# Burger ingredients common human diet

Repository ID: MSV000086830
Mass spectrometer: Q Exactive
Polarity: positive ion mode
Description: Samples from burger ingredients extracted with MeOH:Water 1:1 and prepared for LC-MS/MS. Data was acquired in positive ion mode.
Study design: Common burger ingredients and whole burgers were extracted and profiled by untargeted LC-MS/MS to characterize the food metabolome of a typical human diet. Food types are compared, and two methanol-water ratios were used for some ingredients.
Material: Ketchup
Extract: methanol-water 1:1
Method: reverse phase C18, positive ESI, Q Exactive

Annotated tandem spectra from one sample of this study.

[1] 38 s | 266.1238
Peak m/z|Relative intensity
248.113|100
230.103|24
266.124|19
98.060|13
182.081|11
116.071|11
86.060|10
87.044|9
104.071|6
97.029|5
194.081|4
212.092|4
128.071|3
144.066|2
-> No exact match. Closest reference: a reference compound, O=CC(NCC(O)CO)C(O)C(O)C(O)CO ([M+H]+ 254.1234), shifted by +12.0000 (+C). 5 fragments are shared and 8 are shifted. That gives C10H19NO7 ([M+H]+). Treat the relationship as a lead only.

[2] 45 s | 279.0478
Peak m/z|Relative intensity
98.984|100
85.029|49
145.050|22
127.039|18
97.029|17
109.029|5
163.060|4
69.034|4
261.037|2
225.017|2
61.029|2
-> The ion is C6H16O10P+.

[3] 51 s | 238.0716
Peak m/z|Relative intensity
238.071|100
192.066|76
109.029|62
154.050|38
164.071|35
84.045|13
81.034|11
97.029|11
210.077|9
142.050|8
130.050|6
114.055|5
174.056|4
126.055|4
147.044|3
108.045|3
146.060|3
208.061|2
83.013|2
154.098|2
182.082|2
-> The ion is C11H12NO5+.

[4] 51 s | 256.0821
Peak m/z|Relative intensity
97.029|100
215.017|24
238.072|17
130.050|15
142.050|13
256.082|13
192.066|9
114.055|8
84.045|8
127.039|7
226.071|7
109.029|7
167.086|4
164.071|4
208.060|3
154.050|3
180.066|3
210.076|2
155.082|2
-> The ion is C11H14NO6+.

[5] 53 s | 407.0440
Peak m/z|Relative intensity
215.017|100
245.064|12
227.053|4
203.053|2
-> The ion is C12H16NaO14+. Another ion of the same compound would help confirm this.

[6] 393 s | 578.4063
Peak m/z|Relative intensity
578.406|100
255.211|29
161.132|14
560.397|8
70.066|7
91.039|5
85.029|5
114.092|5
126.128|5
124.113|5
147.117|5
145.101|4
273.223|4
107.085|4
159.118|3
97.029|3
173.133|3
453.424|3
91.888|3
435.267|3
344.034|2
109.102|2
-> The ion is C33H56NO7+.
